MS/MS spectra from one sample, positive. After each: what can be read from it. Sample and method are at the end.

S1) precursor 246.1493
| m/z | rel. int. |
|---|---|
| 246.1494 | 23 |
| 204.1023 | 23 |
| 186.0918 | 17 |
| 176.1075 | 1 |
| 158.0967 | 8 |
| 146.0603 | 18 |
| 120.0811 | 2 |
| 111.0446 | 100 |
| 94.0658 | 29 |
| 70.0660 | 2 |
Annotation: Likely formula C15H19NO2 ([M+H]+, ion C15H20NO2+). Confidence 0.82. Elutes at 13.0 min.
Peaks: m/z 246.1494 C15H20NO2+ precursor; m/z 204.1023 C12H14NO2+ loss of C3H6; m/z 186.0918 C12H12NO+ loss of C3H8O; m/z 158.0967 C11H12N+ loss of C4H8O2; m/z 146.0603 C9H8NO+; m/z 111.0446 C6H7O2+; m/z 94.0658 C6H8N+

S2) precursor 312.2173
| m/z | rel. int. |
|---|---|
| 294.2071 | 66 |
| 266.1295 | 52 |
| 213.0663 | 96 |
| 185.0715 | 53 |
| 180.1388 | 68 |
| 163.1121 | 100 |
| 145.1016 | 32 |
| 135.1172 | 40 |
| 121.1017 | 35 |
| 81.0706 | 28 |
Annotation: Ion formula C17H30NO4+; adduct and structure open. Confidence 0.99. Elutes at 12.6 min.
Peaks: m/z 294.2071 C17H28NO3+ loss of H2O; m/z 180.1388 C11H18NO+; m/z 163.1121 C11H15O+; m/z 145.1016 C11H13+; m/z 135.1172 C10H15+; m/z 121.1017 C9H13+; m/z 81.0706 C6H9+

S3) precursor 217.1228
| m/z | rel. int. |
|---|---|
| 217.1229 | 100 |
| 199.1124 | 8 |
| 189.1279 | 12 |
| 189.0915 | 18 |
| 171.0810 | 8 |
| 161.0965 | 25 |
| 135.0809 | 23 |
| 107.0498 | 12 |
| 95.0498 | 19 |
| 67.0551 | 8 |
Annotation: Ion formula C14H17O2+; adduct and structure open. Confidence 0.99. Elutes at 13.0 min.
Peaks: m/z 217.1229 C14H17O2+ precursor; m/z 199.1124 C14H15O+ loss of H2O; m/z 189.1279 C13H17O+ loss of CO; m/z 189.0915 C12H13O2+ loss of C2H4; m/z 171.0810 C12H11O+ loss of C2H6O; m/z 161.0965 C11H13O+ loss of C3H4O; m/z 135.0809 C9H11O+ loss of C5H6O; m/z 107.0498 C7H7O+; m/z 95.0498 C6H7O+; m/z 67.0551 C5H7+

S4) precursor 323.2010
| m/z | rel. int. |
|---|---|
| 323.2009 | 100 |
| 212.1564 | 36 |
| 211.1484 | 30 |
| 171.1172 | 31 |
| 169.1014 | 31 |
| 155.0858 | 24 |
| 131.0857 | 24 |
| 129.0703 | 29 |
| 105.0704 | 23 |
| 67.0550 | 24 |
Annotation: Ion formula C22H27O2+; adduct and structure open. Confidence 1.00. Elutes at 12.5 min.
Peaks: m/z 323.2009 C22H27O2+ precursor; m/z 212.1564 C16H20+•; m/z 211.1484 C16H19+; m/z 171.1172 C13H15+; m/z 169.1014 C13H13+; m/z 155.0858 C12H11+; m/z 131.0857 C10H11+; m/z 129.0703 C10H9+; m/z 105.0704 C8H9+; m/z 67.0550 C5H7+

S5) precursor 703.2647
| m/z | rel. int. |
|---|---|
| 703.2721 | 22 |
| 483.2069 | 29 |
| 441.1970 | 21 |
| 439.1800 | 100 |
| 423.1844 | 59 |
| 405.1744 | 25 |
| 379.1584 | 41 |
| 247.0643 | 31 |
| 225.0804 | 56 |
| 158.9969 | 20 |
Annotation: Level 4: C34H38ClF3N6O5 | [M+H]+. Elutes at 12.8 min.

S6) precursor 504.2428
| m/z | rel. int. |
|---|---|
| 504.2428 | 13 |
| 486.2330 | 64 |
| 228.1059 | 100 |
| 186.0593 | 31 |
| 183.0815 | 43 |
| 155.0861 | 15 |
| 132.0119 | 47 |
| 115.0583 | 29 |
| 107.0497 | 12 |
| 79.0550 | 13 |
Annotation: Formula only (level 4): ion C27H38NO6S+; adduct uncertain. Elutes at 12.9 min.
Peaks: m/z 504.2428 C27H38NO6S+ precursor; m/z 486.2330 C27H36NO5S+ loss of H2O; m/z 228.1059 C11H18NO2S+; m/z 186.0593 C8H12NO2S+; m/z 183.0815 C13H11O+; m/z 155.0861 C12H11+; m/z 132.0119 C4H6NO2S+; m/z 115.0583 C6H11S+; m/z 107.0497 C7H7O+; m/z 79.0550 C6H7+

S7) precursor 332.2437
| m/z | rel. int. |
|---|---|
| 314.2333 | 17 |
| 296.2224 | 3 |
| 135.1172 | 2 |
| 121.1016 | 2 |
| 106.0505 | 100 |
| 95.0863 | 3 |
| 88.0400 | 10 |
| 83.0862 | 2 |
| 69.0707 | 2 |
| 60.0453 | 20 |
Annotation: Likely formula C17H33NO5 ([M+H]+, ion C17H34NO5+). Confidence 0.98. Elutes at 13.0 min.
Peaks: m/z 314.2333 C17H32NO4+ loss of H2O; m/z 106.0505 C3H8NO3+; m/z 88.0400 C3H6NO2+; m/z 60.0453 C2H6NO+

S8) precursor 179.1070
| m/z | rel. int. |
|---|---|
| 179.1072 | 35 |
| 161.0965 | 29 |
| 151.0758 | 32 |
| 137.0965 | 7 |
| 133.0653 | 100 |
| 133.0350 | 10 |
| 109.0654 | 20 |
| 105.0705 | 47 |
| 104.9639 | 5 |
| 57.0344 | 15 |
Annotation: Likely formula C11H14O2 ([M+H]+, ion C11H15O2+). Confidence 0.97. Elutes at 12.8 min.
Peaks: m/z 179.1072 C11H15O2+ precursor; m/z 161.0965 C11H13O+ loss of H2O; m/z 151.0758 C9H11O2+ loss of C2H4; m/z 137.0965 C9H13O+ loss of C2H2O; m/z 133.0653 C9H9O+ loss of C2H6O; m/z 109.0654 C7H9O+ loss of C4H6O; m/z 105.0705 C8H9+ loss of C3H6O2; m/z 57.0344 C3H5O+

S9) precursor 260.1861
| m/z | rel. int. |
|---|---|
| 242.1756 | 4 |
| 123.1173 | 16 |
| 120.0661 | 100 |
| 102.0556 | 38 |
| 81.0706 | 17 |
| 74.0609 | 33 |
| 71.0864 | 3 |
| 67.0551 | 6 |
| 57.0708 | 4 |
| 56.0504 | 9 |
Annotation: Ion formula C13H26NO4+; adduct and structure open. Likely class: Carboxylic acids and derivatives. Confidence 1.00. Elutes at 12.6 min.
Peaks: m/z 123.1173 C9H15+; m/z 120.0661 C4H10NO3+; m/z 102.0556 C4H8NO2+; m/z 81.0706 C6H9+; m/z 74.0609 C3H8NO+; m/z 67.0551 C5H7+; m/z 56.0504 C3H6N+

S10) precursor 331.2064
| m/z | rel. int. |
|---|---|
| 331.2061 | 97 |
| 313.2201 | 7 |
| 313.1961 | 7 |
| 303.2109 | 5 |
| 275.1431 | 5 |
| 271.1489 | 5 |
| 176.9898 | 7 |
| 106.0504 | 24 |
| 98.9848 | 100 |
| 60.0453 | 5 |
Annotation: Not annotated. Elutes at 12.9 min.

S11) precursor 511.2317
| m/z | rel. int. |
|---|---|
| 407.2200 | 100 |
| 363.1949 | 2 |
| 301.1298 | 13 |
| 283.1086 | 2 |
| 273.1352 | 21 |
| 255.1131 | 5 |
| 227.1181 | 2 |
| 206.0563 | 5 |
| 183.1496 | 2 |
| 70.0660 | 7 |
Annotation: Unknown. Elutes at 13.0 min.

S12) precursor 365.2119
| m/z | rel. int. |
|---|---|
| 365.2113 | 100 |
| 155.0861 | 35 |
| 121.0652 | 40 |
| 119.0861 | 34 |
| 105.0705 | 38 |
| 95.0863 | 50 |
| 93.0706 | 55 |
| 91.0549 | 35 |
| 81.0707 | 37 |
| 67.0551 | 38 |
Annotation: Ion formula C24H29O3+; adduct and structure open. Confidence 1.00. Elutes at 12.7 min.
Peaks: m/z 365.2113 C24H29O3+ precursor; m/z 155.0861 C12H11+; m/z 121.0652 C8H9O+; m/z 119.0861 C9H11+; m/z 105.0705 C8H9+; m/z 95.0863 C7H11+; m/z 93.0706 C7H9+; m/z 91.0549 C7H7+; m/z 81.0707 C6H9+; m/z 67.0551 C5H7+

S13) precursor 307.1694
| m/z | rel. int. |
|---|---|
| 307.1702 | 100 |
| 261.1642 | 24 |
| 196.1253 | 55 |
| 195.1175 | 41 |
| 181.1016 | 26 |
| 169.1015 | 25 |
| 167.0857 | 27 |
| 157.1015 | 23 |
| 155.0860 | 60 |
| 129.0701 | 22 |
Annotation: Ion formula C21H23O2+; adduct and structure open. Confidence 1.00. Elutes at 12.9 min.
Peaks: m/z 307.1702 C21H23O2+ precursor; m/z 261.1642 C20H21+ loss of CH2O2; m/z 196.1253 C15H16+•; m/z 195.1175 C15H15+; m/z 181.1016 C14H13+; m/z 169.1015 C13H13+; m/z 167.0857 C13H11+; m/z 157.1015 C12H13+; m/z 155.0860 C12H11+; m/z 129.0701 C10H9+

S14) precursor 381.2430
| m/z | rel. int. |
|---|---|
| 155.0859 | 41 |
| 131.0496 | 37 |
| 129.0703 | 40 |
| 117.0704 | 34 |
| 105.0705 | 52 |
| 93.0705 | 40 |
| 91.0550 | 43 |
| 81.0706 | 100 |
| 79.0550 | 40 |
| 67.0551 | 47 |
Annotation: Ion formula C25H33O3+; adduct and structure open. Confidence 1.00. Elutes at 12.9 min.
Peaks: m/z 155.0859 C12H11+; m/z 131.0496 C9H7O+; m/z 129.0703 C10H9+; m/z 117.0704 C9H9+; m/z 105.0705 C8H9+; m/z 93.0705 C7H9+; m/z 91.0550 C7H7+; m/z 81.0706 C6H9+; m/z 79.0550 C6H7+; m/z 67.0551 C5H7+

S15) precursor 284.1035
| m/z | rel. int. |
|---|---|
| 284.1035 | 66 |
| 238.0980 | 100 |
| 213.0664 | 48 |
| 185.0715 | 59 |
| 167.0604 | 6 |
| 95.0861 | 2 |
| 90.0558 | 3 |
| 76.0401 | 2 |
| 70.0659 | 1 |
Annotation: Likely formula C15H13N3O3 ([M+H]+, ion C15H14N3O3+). Confidence 1.00. Elutes at 12.4 min.
Peaks: m/z 284.1035 C15H14N3O3+ precursor; m/z 238.0980 C14H12N3O+ loss of CH2O2; m/z 213.0664 C12H9N2O2+ loss of C3H5NO; m/z 185.0715 C11H9N2O+ loss of C4H5NO2; m/z 167.0604 C11H7N2+
Possible structures for C15H13N3O3 [M+H]+ (probability): 29% 2-(9H-pyrido[3,4-b]indole-3-carbonylamino)propanoic acid, CC(NC(=O)c1cc2c(cn1)[nH]c1ccccc12)C(=O)O; 15% CC(NC(=O)c1nccc2c1[nH]c1ccccc12)C(=O)O (in silico); 56% not listed

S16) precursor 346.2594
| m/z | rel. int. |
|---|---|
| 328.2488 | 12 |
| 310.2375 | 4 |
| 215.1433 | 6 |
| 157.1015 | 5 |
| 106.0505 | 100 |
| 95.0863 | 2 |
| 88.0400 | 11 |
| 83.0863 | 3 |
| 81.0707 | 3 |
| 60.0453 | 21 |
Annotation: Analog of 3-hydroxyhexadecanoyl serine (CCCCCCCCCCCCCC(O)CC(=O)NC(CO)C(=O)O); mass difference -14.0157, -CH2. 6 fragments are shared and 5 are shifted. That gives C18H35NO5 ([M+H]+). Most simply one CH2 fewer (demethylated form or lower homolog), position undetermined. The scaffold is a hypothesis. Elutes at 13.0 min.
Peaks: m/z 328.2488 C18H34NO4+ loss of H2O; m/z 106.0505 C3H8NO3+; m/z 95.0863 C7H11+; m/z 88.0400 C3H6NO2+; m/z 83.0863 C6H11+; m/z 81.0707 C6H9+; m/z 60.0453 C2H6NO+

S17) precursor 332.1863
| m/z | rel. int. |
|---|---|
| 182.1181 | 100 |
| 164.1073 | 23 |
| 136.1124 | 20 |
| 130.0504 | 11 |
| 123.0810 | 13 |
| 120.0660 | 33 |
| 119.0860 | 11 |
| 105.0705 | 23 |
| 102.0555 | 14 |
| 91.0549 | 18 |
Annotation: Ion formula C19H26NO4+; adduct and structure open. Confidence 1.00. Elutes at 12.5 min.
Peaks: m/z 182.1181 C10H16NO2+; m/z 164.1073 C10H14NO+; m/z 136.1124 C9H14N+; m/z 130.0504 C5H8NO3+; m/z 123.0810 C8H11O+; m/z 120.0660 C4H10NO3+; m/z 119.0860 C9H11+; m/z 105.0705 C8H9+; m/z 102.0555 C4H8NO2+; m/z 91.0549 C7H7+

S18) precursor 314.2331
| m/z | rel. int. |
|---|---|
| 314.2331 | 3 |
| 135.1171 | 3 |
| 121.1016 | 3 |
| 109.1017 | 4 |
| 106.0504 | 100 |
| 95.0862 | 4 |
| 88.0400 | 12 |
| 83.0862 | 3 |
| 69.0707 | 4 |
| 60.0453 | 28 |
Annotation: Ion formula C17H32NO4+; adduct and structure open. Likely class: Carboxylic acids and derivatives. Confidence 0.99. Elutes at 13.1 min.
Peaks: m/z 314.2331 C17H32NO4+ precursor; m/z 106.0504 C3H8NO3+; m/z 95.0862 C7H11+; m/z 88.0400 C3H6NO2+; m/z 69.0707 C5H9+; m/z 60.0453 C2H6NO+

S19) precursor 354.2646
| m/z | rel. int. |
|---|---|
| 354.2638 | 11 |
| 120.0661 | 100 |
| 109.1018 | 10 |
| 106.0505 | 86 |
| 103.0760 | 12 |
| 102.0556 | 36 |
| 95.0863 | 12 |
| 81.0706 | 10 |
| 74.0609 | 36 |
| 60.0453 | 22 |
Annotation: Ion formula C20H36NO4+; adduct and structure open. Likely class: Carboxylic acids and derivatives. Confidence 1.00. Elutes at 12.4 min.
Peaks: m/z 354.2638 C20H36NO4+ precursor; m/z 120.0661 C4H10NO3+; m/z 109.1018 C8H13+; m/z 106.0505 C3H8NO3+; m/z 103.0760 C5H11O2+; m/z 102.0556 C4H8NO2+; m/z 95.0863 C7H11+; m/z 81.0706 C6H9+; m/z 74.0609 C3H8NO+; m/z 60.0453 C2H6NO+

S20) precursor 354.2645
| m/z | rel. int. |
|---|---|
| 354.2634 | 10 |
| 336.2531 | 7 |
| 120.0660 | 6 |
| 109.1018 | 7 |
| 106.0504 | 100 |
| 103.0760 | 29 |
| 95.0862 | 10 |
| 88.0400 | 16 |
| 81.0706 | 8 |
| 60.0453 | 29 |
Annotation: Ion formula C20H36NO4+; adduct and structure open. Likely class: Carboxylic acids and derivatives. Confidence 1.00. Elutes at 12.8 min.
Peaks: m/z 354.2634 C20H36NO4+ precursor; m/z 120.0660 C4H10NO3+; m/z 109.1018 C8H13+; m/z 106.0504 C3H8NO3+; m/z 103.0760 C5H11O2+; m/z 95.0862 C7H11+; m/z 88.0400 C3H6NO2+; m/z 81.0706 C6H9+; m/z 60.0453 C2H6NO+

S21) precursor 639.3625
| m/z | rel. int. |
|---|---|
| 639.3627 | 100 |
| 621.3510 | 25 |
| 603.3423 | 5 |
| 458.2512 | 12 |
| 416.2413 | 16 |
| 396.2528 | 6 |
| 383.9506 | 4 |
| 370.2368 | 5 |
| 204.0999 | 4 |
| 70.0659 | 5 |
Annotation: No confident match or formula. Elutes at 12.9 min.

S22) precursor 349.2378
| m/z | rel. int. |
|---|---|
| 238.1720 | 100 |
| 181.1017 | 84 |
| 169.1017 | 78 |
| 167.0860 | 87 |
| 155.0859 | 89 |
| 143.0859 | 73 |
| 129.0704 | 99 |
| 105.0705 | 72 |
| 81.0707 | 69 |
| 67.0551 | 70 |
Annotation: Ion formula C21H33O4+; adduct and structure open. Confidence 0.97. Elutes at 12.8 min.
Peaks: m/z 238.1720 C18H22+•; m/z 181.1017 C14H13+; m/z 169.1017 C13H13+; m/z 167.0860 C13H11+; m/z 155.0859 C12H11+; m/z 143.0859 C11H11+; m/z 129.0704 C10H9+; m/z 105.0705 C8H9+; m/z 81.0707 C6H9+; m/z 67.0551 C5H7+

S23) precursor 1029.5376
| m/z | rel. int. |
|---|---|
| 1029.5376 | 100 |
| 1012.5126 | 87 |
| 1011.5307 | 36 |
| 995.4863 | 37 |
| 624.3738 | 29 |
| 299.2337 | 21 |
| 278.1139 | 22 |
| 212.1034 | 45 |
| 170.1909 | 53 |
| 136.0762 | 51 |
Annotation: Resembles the [M+H]+ spectrum of Iturin A-4 (CC(C)CCCCCCCCCC1CC(=O)NC(CC(N)=O)C(=O)NC(Cc2ccc(O)cc2)C(=O)NC(CC(N)=O)C(=O)NC(CCC(N)=O)C(=O)N2CCCC2C(=O)NC(CC(N)=O)C(=O)NC(CO)C(=O)N1, m/z 1057.5677); the precursor differs by -C2H4. 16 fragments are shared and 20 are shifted. Ion C47H73N12O14+, neutral C47H72N12O14. Suggests C2H4 fewer (chain two carbons shorter). The scaffold is a hypothesis. Elutes at 12.8 min.
Peaks: m/z 1029.5376 C47H73N12O14+ precursor; m/z 1012.5126 C47H70N11O14+ loss of NH3; m/z 1011.5307 C47H71N12O13+ loss of H2O; m/z 299.2337 C16H31N2O3+; m/z 278.1139 C13H16N3O4+; m/z 212.1034 C9H14N3O3+; m/z 170.1909 C11H24N+; m/z 136.0762 C8H10NO+

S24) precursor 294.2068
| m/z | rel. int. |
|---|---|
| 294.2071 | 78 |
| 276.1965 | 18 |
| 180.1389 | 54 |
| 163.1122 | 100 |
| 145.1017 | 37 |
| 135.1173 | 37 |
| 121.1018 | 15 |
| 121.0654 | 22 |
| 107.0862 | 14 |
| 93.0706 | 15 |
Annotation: Ion formula C17H28NO3+; adduct and structure open. Confidence 1.00. Elutes at 12.7 min.
Peaks: m/z 294.2071 C17H28NO3+ precursor; m/z 276.1965 C17H26NO2+ loss of H2O; m/z 180.1389 C11H18NO+; m/z 163.1122 C11H15O+; m/z 145.1017 C11H13+; m/z 135.1173 C10H15+; m/z 121.1018 C9H13+; m/z 121.0654 C8H9O+; m/z 107.0862 C8H11+; m/z 93.0706 C7H9+
Possible structures for C17H27NO3 [M+H]+ (probability): 10% CC(C=O)=CCC1CCC(NC(=O)C=CC(C)C)C(C)O1; 90% not listed

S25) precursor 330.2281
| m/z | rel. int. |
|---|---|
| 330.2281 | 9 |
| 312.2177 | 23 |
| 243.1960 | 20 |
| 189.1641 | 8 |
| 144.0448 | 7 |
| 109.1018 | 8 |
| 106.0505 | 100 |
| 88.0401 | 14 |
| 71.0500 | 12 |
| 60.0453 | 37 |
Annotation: Likely formula C17H31NO5 ([M+H]+, ion C17H32NO5+). Confidence 0.99. Elutes at 12.7 min.
Peaks: m/z 330.2281 C17H32NO5+ precursor; m/z 312.2177 C17H30NO4+ loss of H2O; m/z 243.1960 C14H27O3+ loss of C3H5NO2; m/z 189.1641 C14H21+; m/z 144.0448 C9H6NO+; m/z 109.1018 C8H13+; m/z 106.0505 C3H8NO3+; m/z 88.0401 C3H6NO2+; m/z 71.0500 C4H7O+; m/z 60.0453 C2H6NO+

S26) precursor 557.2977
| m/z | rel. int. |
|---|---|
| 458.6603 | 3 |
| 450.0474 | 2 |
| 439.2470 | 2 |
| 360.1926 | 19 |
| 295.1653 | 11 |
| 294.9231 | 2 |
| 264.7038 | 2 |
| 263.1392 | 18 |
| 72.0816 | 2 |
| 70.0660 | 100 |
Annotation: Likely formula C29H40N4O7 ([M+H]+, ion C29H41N4O7+). Likely class: Polypeptides. Confidence 0.98. Elutes at 13.1 min.
Peaks: m/z 360.1926 C19H26N3O4+; m/z 263.1392 C14H19N2O3+; m/z 70.0660 C4H8N+

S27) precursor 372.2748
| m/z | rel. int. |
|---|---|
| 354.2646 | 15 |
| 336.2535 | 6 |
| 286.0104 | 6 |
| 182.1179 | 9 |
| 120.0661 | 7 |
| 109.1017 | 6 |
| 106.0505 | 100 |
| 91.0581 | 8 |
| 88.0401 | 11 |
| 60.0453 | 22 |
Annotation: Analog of 3-hydroxyhexadecanoyl serine (CCCCCCCCCCCCCC(O)CC(=O)NC(CO)C(=O)O); mass difference +12.0000, +C. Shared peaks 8, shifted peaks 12. That gives C20H37NO5 ([M+H]+). The formula is firmer than the structure. Elutes at 12.9 min.
Peaks: m/z 354.2646 C20H36NO4+ loss of H2O; m/z 109.1017 C8H13+; m/z 106.0505 C3H8NO3+; m/z 88.0401 C3H6NO2+; m/z 60.0453 C2H6NO+

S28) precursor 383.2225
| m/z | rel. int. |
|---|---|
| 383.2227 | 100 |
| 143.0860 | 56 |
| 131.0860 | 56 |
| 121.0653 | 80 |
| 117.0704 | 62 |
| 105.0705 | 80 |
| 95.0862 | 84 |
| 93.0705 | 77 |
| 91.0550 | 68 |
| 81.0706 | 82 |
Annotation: Precursor ion composition C24H31O4+; no structure assigned. Elutes at 12.6 min.
Peaks: m/z 383.2227 C24H31O4+ precursor; m/z 143.0860 C11H11+; m/z 131.0860 C10H11+; m/z 121.0653 C8H9O+; m/z 117.0704 C9H9+; m/z 105.0705 C8H9+; m/z 95.0862 C7H11+; m/z 93.0705 C7H9+; m/z 91.0550 C7H7+; m/z 81.0706 C6H9+

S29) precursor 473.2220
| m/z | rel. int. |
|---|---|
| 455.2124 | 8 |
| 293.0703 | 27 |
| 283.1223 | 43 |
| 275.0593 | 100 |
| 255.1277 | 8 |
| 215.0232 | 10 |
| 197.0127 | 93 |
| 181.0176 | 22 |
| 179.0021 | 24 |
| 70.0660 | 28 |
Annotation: Unknown. Elutes at 13.0 min.

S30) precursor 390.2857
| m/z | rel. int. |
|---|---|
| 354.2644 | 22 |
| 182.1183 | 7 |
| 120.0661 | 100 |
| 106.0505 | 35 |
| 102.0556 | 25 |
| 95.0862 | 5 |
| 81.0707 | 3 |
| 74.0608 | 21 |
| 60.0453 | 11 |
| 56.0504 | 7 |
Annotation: Likely formula C20H39NO6 ([M+H]+, ion C20H40NO6+). Confidence 0.93. Elutes at 13.0 min.
Peaks: m/z 354.2644 C20H36NO4+ loss of 2 H2O; m/z 182.1183 C10H16NO2+; m/z 120.0661 C4H10NO3+; m/z 106.0505 C3H8NO3+; m/z 102.0556 C4H8NO2+; m/z 95.0862 C7H11+; m/z 74.0608 C3H8NO+; m/z 60.0453 C2H6NO+; m/z 56.0504 C3H6N+

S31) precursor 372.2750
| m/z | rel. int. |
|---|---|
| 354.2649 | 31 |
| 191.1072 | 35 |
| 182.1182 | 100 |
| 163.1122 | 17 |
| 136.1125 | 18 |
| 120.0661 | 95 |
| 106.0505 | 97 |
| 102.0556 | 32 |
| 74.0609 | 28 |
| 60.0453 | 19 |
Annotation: Likely formula C20H37NO5 ([M+H]+, ion C20H38NO5+). Likely class: Carboxylic acids and derivatives. Confidence 0.96. Elutes at 12.4 min.
Peaks: m/z 354.2649 C20H36NO4+ loss of H2O; m/z 191.1072 C12H15O2+; m/z 182.1182 C10H16NO2+; m/z 163.1122 C11H15O+; m/z 136.1125 C9H14N+; m/z 120.0661 C4H10NO3+; m/z 106.0505 C3H8NO3+; m/z 102.0556 C4H8NO2+; m/z 74.0609 C3H8NO+; m/z 60.0453 C2H6NO+

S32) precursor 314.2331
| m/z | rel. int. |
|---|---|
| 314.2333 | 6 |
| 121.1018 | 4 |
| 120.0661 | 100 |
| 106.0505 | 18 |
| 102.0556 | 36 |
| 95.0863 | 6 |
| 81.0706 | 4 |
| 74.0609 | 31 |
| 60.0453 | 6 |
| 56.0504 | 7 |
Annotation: [M+H]+ of FA 13:1 amide of threonine, C17H31NO4; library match, given at the level the spectrum supports. (N-acyl amide). Elutes at 12.7 min.
Peaks: m/z 314.2333 C17H32NO4+ precursor; m/z 121.1018 C9H13+; m/z 120.0661 C4H10NO3+; m/z 106.0505 C3H8NO3+; m/z 102.0556 C4H8NO2+; m/z 95.0863 C7H11+; m/z 81.0706 C6H9+; m/z 74.0609 C3H8NO+; m/z 56.0504 C3H6N+

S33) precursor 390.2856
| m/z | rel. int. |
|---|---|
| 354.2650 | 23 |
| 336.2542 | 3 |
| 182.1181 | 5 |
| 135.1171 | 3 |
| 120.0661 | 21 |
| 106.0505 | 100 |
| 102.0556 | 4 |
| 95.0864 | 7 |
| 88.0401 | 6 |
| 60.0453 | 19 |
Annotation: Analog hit: 3-hydroxyhexadecanoyl serine | CCCCCCCCCCCCCC(O)CC(=O)NC(CO)C(=O)O | [M+H]+ | delta +30.0106 | +CH2O. (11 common, 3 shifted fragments) Likely C20H39NO6, observed as [M+H]+. The formula is firmer than the structure. Elutes at 12.7 min.
Peaks: m/z 354.2650 C20H36NO4+ loss of 2 H2O; m/z 135.1171 C10H15+; m/z 106.0505 C3H8NO3+; m/z 95.0864 C7H11+; m/z 88.0401 C3H6NO2+; m/z 60.0453 C2H6NO+

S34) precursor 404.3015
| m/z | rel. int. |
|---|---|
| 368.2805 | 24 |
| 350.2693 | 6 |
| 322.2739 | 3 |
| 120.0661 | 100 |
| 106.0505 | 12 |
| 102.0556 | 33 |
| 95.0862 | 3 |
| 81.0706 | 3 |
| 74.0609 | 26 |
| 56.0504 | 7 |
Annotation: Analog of 3-hydroxyhexadecanoyl threonine (CCCCCCCCCCCCCC(O)CC(=O)NC(C(=O)O)C(C)O); mass difference +30.0106, +CH2O. 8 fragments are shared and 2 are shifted. Likely C21H41NO6, observed as [M+H]+. The scaffold is a hypothesis. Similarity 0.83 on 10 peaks. Elutes at 12.8 min.
Peaks: m/z 368.2805 C21H38NO4+ loss of 2 H2O; m/z 120.0661 C4H10NO3+; m/z 102.0556 C4H8NO2+; m/z 95.0862 C7H11+; m/z 81.0706 C6H9+; m/z 74.0609 C3H8NO+; m/z 56.0504 C3H6N+

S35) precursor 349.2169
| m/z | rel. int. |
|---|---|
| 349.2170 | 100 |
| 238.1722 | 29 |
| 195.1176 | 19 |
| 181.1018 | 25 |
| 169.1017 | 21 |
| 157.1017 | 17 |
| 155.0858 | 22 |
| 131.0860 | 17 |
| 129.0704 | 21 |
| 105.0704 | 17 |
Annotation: Ion formula C24H29O2+; adduct and structure open. Confidence 0.99. Elutes at 12.6 min.
Peaks: m/z 349.2170 C24H29O2+ precursor; m/z 238.1722 C18H22+•; m/z 195.1176 C15H15+; m/z 181.1018 C14H13+; m/z 169.1017 C13H13+; m/z 157.1017 C12H13+; m/z 155.0858 C12H11+; m/z 131.0860 C10H11+; m/z 129.0704 C10H9+; m/z 105.0704 C8H9+

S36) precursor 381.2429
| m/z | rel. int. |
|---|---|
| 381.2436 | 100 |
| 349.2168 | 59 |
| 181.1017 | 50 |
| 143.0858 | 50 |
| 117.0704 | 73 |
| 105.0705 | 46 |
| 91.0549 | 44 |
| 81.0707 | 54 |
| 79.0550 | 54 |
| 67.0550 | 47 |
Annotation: Level 4: C25H33O3+. Elutes at 12.6 min.
Peaks: m/z 381.2436 C25H33O3+ precursor; m/z 349.2168 C24H29O2+ loss of CH4O; m/z 181.1017 C14H13+; m/z 143.0858 C11H11+; m/z 117.0704 C9H9+; m/z 105.0705 C8H9+; m/z 91.0549 C7H7+; m/z 81.0707 C6H9+; m/z 79.0550 C6H7+; m/z 67.0550 C5H7+

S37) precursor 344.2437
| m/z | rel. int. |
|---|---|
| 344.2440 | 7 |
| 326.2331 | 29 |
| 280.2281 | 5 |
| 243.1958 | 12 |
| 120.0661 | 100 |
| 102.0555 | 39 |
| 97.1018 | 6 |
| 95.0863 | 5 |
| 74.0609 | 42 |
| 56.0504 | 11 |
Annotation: Likely formula C18H33NO5 ([M+H]+, ion C18H34NO5+). Confidence 0.97. Elutes at 13.0 min.
Peaks: m/z 344.2440 C18H34NO5+ precursor; m/z 326.2331 C18H32NO4+ loss of H2O; m/z 280.2281 C17H30NO2+ loss of CH2O2 + H2O; m/z 243.1958 C14H27O3+; m/z 120.0661 C4H10NO3+; m/z 102.0555 C4H8NO2+; m/z 97.1018 C7H13+; m/z 95.0863 C7H11+; m/z 74.0609 C3H8NO+; m/z 56.0504 C3H6N+
Possible structures for C18H33NO5 [M+H]+ (probability): 21% 4-hydroxy-2-(13-oxotetradecanoylamino)butanoic acid, CC(=O)CCCCCCCCCCCC(=O)NC(CCO)C(=O)O; 79% not listed

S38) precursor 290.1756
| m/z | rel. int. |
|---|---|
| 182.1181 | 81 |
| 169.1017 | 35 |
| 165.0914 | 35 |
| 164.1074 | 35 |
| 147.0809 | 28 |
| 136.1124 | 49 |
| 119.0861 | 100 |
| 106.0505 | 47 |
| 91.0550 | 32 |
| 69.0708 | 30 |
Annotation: Ion formula C17H24NO3+; adduct and structure open. Confidence 0.99. Elutes at 12.5 min.
Peaks: m/z 182.1181 C10H16NO2+; m/z 169.1017 C13H13+; m/z 165.0914 C10H13O2+; m/z 164.1074 C10H14NO+; m/z 147.0809 C10H11O+; m/z 136.1124 C9H14N+; m/z 119.0861 C9H11+; m/z 106.0505 C3H8NO3+; m/z 91.0550 C7H7+; m/z 69.0708 C5H9+

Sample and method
Organism or sample type: Bacillus amyloliquefaciens
Instrument: Q Exactive
Preparation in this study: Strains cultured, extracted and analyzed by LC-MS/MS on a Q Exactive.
Strain: GZYCT-4
Title: Tiny Earth JGI strains Batch 1
Tags: Tiny Earth, JGI, Antibiotic Discovery
MassIVE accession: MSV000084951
